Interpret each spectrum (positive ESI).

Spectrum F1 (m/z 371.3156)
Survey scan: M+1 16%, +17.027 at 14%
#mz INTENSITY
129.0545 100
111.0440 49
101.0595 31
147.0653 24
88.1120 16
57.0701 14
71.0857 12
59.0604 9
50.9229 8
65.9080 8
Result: [M+H]+, C22H42O4, CCCCC(CC)COC(=O)CCCCC(=O)OCC(CC)CCCC, Di(2-ethylhexyl) adipate [level 2]. (Fatty Acyls). Retention time: 5.2 min. Collision energy 30.
Peaks: 57.0701 = C4H9+ (piece *CCCC); 71.0857 = C5H11+; 101.0595 = C5H9O2+; 111.0440 = C6H7O2+; 129.0545 = C6H9O3+; 147.0653 = C6H11O4+

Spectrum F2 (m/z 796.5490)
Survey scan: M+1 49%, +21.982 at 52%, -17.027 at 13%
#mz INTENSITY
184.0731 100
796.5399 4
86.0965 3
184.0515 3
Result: C44H79NO9P+; most likely C44H78NO9P as [M+H]+. No structure assigned. Class: Glycerophospholipids. Retention time: 5.5 min. Collision energy 30.
Peaks: 184.0731 = C5H15NO4P+; 796.5399 = precursor

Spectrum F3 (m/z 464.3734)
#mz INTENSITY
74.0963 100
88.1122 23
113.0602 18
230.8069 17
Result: Composition C28H50NO4+; not identified further. Retention time: 5.6 min. Collision energy 30.
Peaks: 74.0963 = C4H12N+; 88.1122 = C5H14N+; 113.0602 = C6H9O2+

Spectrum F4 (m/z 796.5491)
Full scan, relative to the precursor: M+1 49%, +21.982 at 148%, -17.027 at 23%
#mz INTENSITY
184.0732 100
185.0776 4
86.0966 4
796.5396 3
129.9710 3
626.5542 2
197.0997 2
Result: C44H79NO9P+; most likely C44H78NO9P as [M+H]+. No structure assigned. Class: Glycerophospholipids. Retention time: 5.4 min. Collision energy 30.
Peaks: 184.0732 = C5H15NO4P+; 796.5396 = precursor

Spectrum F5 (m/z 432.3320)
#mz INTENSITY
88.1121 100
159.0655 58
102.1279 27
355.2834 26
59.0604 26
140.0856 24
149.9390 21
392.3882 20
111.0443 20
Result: Composition C23H46NO6+; not identified further. Retention time: 5.6 min. Collision energy 30.
Peaks: 111.0443 = C6H7O2+; 159.0655 = C7H11O4+; 355.2834 = C21H39O4+ loss of C2H7NO2

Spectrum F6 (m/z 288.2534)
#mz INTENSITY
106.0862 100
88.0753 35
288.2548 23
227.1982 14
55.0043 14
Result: Lauryl diethanolamide, CCCCCCCCCCCC(=O)N(CCO)CCO or a close isomer (C16H33NO3, [M+H]+). Retention time: 5.3 min. Collision energy 30.
Structure candidates for C16H33NO3 [M+H]+, most likely first: Lauryl diethanolamide, CCCCCCCCCCCC(=O)N(CCO)CCO, p=0.16; not listed, p=0.84
Peaks: 88.0753 = C4H10NO+; 106.0862 = C4H12NO2+ loss of C12H22O; 288.2548 = precursor

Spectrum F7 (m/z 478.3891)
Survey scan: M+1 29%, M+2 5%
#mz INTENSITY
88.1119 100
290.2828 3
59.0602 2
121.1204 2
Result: Composition C29H52NO4+; not identified further. Retention time: 5.3 min. Collision energy 30.
Peaks: 88.1119 = C5H14N+

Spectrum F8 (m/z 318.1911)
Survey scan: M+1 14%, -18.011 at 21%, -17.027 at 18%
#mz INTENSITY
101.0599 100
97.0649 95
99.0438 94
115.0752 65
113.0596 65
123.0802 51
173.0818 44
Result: Tentative composition C15H28NO6+. Retention time: 5.6 min. Collision energy 30.
Peaks: 97.0649 = C6H9O+; 99.0438 = C5H7O2+; 101.0599 = C5H9O2+; 113.0596 = C6H9O2+; 115.0752 = C6H11O2+; 123.0802 = C8H11O+ loss of C7H17NO5

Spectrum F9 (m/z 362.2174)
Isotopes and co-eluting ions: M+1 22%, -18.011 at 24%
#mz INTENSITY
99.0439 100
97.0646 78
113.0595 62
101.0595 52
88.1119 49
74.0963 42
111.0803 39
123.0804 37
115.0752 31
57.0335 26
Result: Composition C17H32NO7+; not identified further. Retention time: 5.5 min. Collision energy 30.
Peaks: 57.0335 = C3H5O+; 97.0646 = C6H9O+; 99.0439 = C5H7O2+; 101.0595 = C5H9O2+; 111.0803 = C7H11O+; 113.0595 = C6H9O2+; 115.0752 = C6H11O2+; 123.0804 = C8H11O+

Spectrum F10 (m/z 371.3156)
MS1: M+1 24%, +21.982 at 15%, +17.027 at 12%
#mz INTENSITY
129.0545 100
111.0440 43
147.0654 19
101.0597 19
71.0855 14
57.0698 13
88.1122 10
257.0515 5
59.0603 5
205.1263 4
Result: Di(2-ethylhexyl) adipate, C22H42O4, [M+H]+, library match (level 2). SMILES C(CCCC(=O)OCC(CC)CCCC)C(=O)OCC(CC)CCCC. Retention time: 5.5 min. Collision energy 30.
Peaks: 57.0698 = C4H9+ (piece *CCCC); 71.0855 = C5H11+; 101.0597 = C5H9O2+; 111.0440 = C6H7O2+; 129.0545 = C6H9O3+; 147.0654 = C6H11O4+

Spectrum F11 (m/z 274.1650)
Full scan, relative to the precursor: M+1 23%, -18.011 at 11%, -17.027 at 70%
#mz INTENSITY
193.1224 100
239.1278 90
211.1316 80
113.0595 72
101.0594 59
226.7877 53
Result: C13H24NO5+; most likely C13H20O5 as [M+NH4]+. No structure assigned. Retention time: 5.7 min. Collision energy 30.
Peaks: 101.0594 = C5H9O2+ loss of C8H15NO3; 113.0595 = C6H9O2+ loss of C7H15NO3; 193.1224 = C12H17O2+ loss of CH7NO3; 211.1316 = C12H19O3+ loss of CH5NO2; 239.1278 = C13H19O4+ loss of H2O + NH3

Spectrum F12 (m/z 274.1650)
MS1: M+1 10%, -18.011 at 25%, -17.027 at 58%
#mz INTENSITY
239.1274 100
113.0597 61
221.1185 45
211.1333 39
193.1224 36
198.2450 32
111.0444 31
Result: C13H24NO5+; most likely C13H20O5 as [M+NH4]+. No structure assigned. Retention time: 5.4 min. Collision energy 30.
Peaks: 111.0444 = C6H7O2+ loss of C7H17NO3; 113.0597 = C6H9O2+ loss of C7H15NO3; 193.1224 = C12H17O2+ loss of CH7NO3; 211.1333 = C12H19O3+ loss of CH5NO2; 239.1274 = C13H19O4+ loss of H2O + NH3

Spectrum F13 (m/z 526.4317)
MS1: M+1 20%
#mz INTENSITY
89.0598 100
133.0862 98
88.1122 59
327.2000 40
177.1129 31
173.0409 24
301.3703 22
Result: Composition C27H60NO8+; not identified further. Class: Organooxygen compounds. Retention time: 5.3 min. Collision energy 30.
Peaks: 327.2000 = C14H31O8+ loss of C13H29N

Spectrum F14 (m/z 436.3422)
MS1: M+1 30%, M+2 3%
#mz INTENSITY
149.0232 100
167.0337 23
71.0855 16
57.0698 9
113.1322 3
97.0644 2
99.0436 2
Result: C26H46NO4+; most likely C26H42O4 as [M+NH4]+. No structure assigned. Retention time: 5.3 min. Collision energy 30.
Peaks: 57.0698 = C4H9+; 71.0855 = C5H11+; 149.0232 = C8H5O3+; 167.0337 = C8H7O4+

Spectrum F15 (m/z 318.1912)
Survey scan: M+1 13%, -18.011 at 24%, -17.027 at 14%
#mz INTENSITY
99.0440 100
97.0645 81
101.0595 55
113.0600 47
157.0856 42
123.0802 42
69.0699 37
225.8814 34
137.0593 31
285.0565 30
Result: Tentative composition C15H28NO6+. Retention time: 5.5 min. Collision energy 30.
Peaks: 69.0699 = C5H9+; 97.0645 = C6H9O+; 99.0440 = C5H7O2+; 101.0595 = C5H9O2+; 113.0600 = C6H9O2+; 123.0802 = C8H11O+ loss of C7H17NO5; 137.0593 = C8H9O2+ loss of C7H19NO4; 157.0856 = C8H13O3+ loss of C7H15NO3

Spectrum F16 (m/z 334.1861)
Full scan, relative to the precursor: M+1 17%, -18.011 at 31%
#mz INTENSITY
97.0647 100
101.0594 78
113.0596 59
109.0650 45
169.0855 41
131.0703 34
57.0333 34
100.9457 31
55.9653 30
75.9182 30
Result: Composition C15H28NO7+; not identified further. Retention time: 5.2 min. Collision energy 30.
Peaks: 57.0333 = C3H5O+; 97.0647 = C6H9O+; 101.0594 = C5H9O2+; 109.0650 = C7H9O+; 113.0596 = C6H9O2+; 131.0703 = C6H11O3+; 169.0855 = C9H13O3+ loss of C6H15NO4

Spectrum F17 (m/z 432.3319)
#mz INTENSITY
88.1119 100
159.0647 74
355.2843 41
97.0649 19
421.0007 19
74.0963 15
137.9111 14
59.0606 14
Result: Composition C23H46NO6+; not identified further. Retention time: 5.5 min. Collision energy 30.
Peaks: 97.0649 = C6H9O+; 159.0647 = C7H11O4+; 355.2843 = C21H39O4+ loss of C2H7NO2

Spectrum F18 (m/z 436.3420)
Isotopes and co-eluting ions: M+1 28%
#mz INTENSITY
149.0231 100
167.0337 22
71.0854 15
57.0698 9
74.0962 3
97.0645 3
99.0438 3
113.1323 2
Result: C26H46NO4+; most likely C26H42O4 as [M+NH4]+. No structure assigned. Retention time: 5.6 min. Collision energy 30.
Peaks: 57.0698 = C4H9+; 71.0854 = C5H11+; 149.0231 = C8H5O3+; 167.0337 = C8H7O4+

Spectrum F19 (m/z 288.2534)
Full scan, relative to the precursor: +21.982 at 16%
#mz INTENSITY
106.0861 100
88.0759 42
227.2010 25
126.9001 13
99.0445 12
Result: Lauryl diethanolamide, CCCCCCCCCCCC(=O)N(CCO)CCO or a close isomer (C16H33NO3, [M+H]+). Class: Fatty Acyls. Retention time: 5.3 min. Collision energy 30.
Structure candidates for C16H33NO3 [M+H]+, most likely first: Lauryl diethanolamide, CCCCCCCCCCCC(=O)N(CCO)CCO, p=0.16; not listed, p=0.84
Peaks: 88.0759 = C4H10NO+; 99.0445 = C5H7O2+ loss of C11H27NO; 106.0861 = C4H12NO2+ loss of C12H22O; 227.2010 = C14H27O2+ loss of C2H7NO

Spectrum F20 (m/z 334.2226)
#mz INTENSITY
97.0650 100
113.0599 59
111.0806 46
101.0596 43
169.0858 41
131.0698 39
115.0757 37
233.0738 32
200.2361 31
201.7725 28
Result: Composition C16H32NO6+; not identified further. Retention time: 5.3 min. Collision energy 30.
Peaks: 97.0650 = C6H9O+; 101.0596 = C5H9O2+; 111.0806 = C7H11O+; 113.0599 = C6H9O2+; 115.0757 = C6H11O2+; 131.0698 = C6H11O3+; 169.0858 = C9H13O3+ loss of C7H19NO3; 200.2361 = C13H30N+ loss of C3H2O6

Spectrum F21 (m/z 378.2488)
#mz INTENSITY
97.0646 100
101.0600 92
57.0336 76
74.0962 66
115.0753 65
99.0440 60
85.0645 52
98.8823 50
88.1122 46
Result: Composition C18H36NO7+; not identified further. Retention time: 5.3 min. Collision energy 30.
Peaks: 57.0336 = C3H5O+; 85.0645 = C5H9O+; 97.0646 = C6H9O+; 99.0440 = C5H7O2+; 101.0600 = C5H9O2+; 115.0753 = C6H11O2+

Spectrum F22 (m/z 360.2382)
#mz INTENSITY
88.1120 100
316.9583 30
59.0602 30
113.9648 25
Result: Composition C18H34NO6+; not identified further. This ion alone may not settle the call. Retention time: 5.5 min. Collision energy 30.
Peaks: 88.1120 = C5H14N+

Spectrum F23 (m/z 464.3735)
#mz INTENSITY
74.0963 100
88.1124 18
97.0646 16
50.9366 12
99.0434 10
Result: Composition C28H50NO4+; not identified further. Retention time: 5.3 min. Collision energy 30.
Peaks: 74.0963 = C4H12N+; 88.1124 = C5H14N+; 97.0646 = C6H9O+; 99.0434 = C5H7O2+

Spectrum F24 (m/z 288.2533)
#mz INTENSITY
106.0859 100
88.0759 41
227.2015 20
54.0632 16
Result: Lauryl diethanolamide, CCCCCCCCCCCC(=O)N(CCO)CCO or a close isomer (C16H33NO3, [M+H]+). Class: Fatty Acyls. Retention time: 5.6 min. Collision energy 30.
Structure candidates for C16H33NO3 [M+H]+, most likely first: Lauryl diethanolamide, CCCCCCCCCCCC(=O)N(CCO)CCO, p=0.16; not listed, p=0.84
Peaks: 88.0759 = C4H10NO+; 106.0859 = C4H12NO2+ loss of C12H22O

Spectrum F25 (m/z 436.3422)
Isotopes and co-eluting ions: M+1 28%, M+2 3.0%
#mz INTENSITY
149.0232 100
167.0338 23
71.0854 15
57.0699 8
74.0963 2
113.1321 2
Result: C26H46NO4+; most likely C26H42O4 as [M+NH4]+. No structure assigned. Class: Benzene and substituted derivatives. Retention time: 5.4 min. Collision energy 30.
Peaks: 57.0699 = C4H9+; 71.0854 = C5H11+; 149.0232 = C8H5O3+; 167.0338 = C8H7O4+

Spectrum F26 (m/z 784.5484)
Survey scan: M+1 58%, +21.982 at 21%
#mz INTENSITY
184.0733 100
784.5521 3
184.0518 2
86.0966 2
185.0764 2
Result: Tentative composition C43H79NO9P+. Retention time: 5.6 min. Collision energy 30.
Peaks: 184.0733 = C5H15NO4P+; 784.5521 = precursor

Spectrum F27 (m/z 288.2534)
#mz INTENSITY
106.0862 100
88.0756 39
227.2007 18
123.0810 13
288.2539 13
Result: Lauryl diethanolamide, CCCCCCCCCCCC(=O)N(CCO)CCO or a close isomer (C16H33NO3, [M+H]+). Class: Fatty Acyls. Retention time: 5.5 min. Collision energy 30.
Structure candidates for C16H33NO3 [M+H]+, most likely first: Lauryl diethanolamide, CCCCCCCCCCCC(=O)N(CCO)CCO, p=0.16; not listed, p=0.84
Peaks: 88.0756 = C4H10NO+; 106.0862 = C4H12NO2+ loss of C12H22O; 123.0810 = C8H11O+ loss of C8H23NO2; 227.2007 = C14H27O2+ loss of C2H7NO; 288.2539 = precursor

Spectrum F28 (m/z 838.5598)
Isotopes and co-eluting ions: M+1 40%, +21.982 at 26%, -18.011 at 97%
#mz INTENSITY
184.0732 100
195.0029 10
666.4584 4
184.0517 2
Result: Composition C46H81NO10P+; not identified further. Class: Glycerophospholipids. Retention time: 5.6 min. Collision energy 30.
Peaks: 184.0732 = C5H15NO4P+

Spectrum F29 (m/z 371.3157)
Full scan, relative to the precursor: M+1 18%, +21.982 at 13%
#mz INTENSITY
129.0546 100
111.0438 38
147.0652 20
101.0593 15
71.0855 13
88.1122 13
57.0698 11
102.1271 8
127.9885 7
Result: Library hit: Di(2-ethylhexyl) adipate; C22H42O4; [M+H]+; CCCCC(CC)COC(=O)CCCCC(=O)OCC(CC)CCCC. (Lipids and lipid-like molecules / Fatty Acyls). Retention time: 5.4 min. Collision energy 30.
Peaks: 57.0698 = C4H9+ (piece *CCCC); 71.0855 = C5H11+; 101.0593 = C5H9O2+; 111.0438 = C6H7O2+; 129.0546 = C6H9O3+; 147.0652 = C6H11O4+

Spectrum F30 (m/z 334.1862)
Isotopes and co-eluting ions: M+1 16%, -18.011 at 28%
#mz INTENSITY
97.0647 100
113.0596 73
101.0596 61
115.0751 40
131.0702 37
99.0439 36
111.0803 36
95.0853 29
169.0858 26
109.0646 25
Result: Composition C15H28NO7+; not identified further. Retention time: 5.3 min. Collision energy 30.
Peaks: 95.0853 = C7H11+; 97.0647 = C6H9O+; 99.0439 = C5H7O2+; 101.0596 = C5H9O2+; 109.0646 = C7H9O+; 111.0803 = C7H11O+; 113.0596 = C6H9O2+; 115.0751 = C6H11O2+; 131.0702 = C6H11O3+; 169.0858 = C9H13O3+ loss of C6H15NO4

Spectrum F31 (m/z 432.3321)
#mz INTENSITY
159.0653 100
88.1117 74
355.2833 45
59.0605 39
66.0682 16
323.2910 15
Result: Composition C23H46NO6+; not identified further. Retention time: 5.4 min. Collision energy 30.
Peaks: 159.0653 = C7H11O4+; 355.2833 = C21H39O4+ loss of C2H7NO2

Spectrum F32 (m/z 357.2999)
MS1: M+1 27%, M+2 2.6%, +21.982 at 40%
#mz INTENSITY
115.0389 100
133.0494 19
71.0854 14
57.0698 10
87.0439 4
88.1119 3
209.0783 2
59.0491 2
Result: C21H41O4+; most likely C21H40O4 as [M+H]+. No structure assigned. Retention time: 5.5 min. Collision energy 30.
Structure candidates for C21H40O4 [M+H]+, most likely first: bis(2-ethylhexyl) pentanedioate, CCCCC(CC)COC(=O)CCCC(=O)OCC(CC)CCCC, p=0.14; bis(2-ethylhexyl) 2-methylbutanedioate, CCCCC(CC)COC(=O)CC(C)C(=O)OCC(CC)CCCC, p=0.03; not listed, p=0.83
Peaks: 57.0698 = C4H9+; 71.0854 = C5H11+; 87.0439 = C4H7O2+; 115.0389 = C5H7O3+; 133.0494 = C5H9O4+

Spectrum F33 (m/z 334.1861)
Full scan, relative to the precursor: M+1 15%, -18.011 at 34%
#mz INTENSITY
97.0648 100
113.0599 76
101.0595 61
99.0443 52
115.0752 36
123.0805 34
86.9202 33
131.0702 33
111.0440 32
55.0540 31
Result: Composition C15H28NO7+; not identified further. Retention time: 5.5 min. Collision energy 30.
Peaks: 55.0540 = C4H7+; 97.0648 = C6H9O+; 99.0443 = C5H7O2+; 101.0595 = C5H9O2+; 111.0440 = C6H7O2+; 113.0599 = C6H9O2+; 115.0752 = C6H11O2+; 123.0805 = C8H11O+; 131.0702 = C6H11O3+

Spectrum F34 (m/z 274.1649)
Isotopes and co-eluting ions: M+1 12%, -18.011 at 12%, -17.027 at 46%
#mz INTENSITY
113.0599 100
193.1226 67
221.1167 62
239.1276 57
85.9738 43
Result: Composition C13H24NO5+; not identified further. Retention time: 5.2 min. Collision energy 30.
Peaks: 113.0599 = C6H9O2+ loss of C7H15NO3; 193.1226 = C12H17O2+ loss of CH7NO3; 221.1167 = C13H17O3+ loss of 2 H2O + NH3; 239.1276 = C13H19O4+ loss of H2O + NH3

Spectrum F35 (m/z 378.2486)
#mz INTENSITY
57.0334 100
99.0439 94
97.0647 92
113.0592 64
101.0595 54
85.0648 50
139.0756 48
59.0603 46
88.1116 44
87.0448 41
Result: Composition C18H36NO7+; not identified further. Retention time: 5.6 min. Collision energy 30.
Peaks: 57.0334 = C3H5O+; 85.0648 = C5H9O+; 87.0448 = C4H7O2+; 97.0647 = C6H9O+; 99.0439 = C5H7O2+; 101.0595 = C5H9O2+; 113.0592 = C6H9O2+; 139.0756 = C8H11O2+

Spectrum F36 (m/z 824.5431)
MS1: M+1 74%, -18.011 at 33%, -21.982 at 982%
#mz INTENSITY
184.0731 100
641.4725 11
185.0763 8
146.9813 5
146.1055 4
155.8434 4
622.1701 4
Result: Composition C45H79NO10P+; not identified further. Retention time: 5.6 min. Collision energy 30.
Peaks: 184.0731 = C5H15NO4P+; 641.4725 = C33H70O9P+ loss of C12H9NO

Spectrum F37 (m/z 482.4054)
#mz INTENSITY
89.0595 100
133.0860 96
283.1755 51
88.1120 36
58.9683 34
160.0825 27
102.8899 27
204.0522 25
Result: Composition C25H56NO7+; not identified further. Retention time: 5.4 min. Collision energy 30.
Peaks: 283.1755 = C12H27O7+ loss of C13H29N

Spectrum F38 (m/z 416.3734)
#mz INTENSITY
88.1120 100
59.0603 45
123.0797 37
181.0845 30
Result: Composition C24H50NO4+; not identified further. Retention time: 5.5 min. Collision energy 30.
Peaks: 123.0797 = C8H11O+

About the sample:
Sample origin: Caenorhabditis elegans
Mass spectrometer: Thermo Orbitrap ID-X Tribrid
Genotype: osm-8(dr170) mutant
Method: positive mode lipidomics, C18
Time: day 1 adult
Medium: NGM plates with OP50, 51 mM NaCl
Material: whole worms (day 1 adults)
This injection: sample source: C.Elegans tissue
Dataset: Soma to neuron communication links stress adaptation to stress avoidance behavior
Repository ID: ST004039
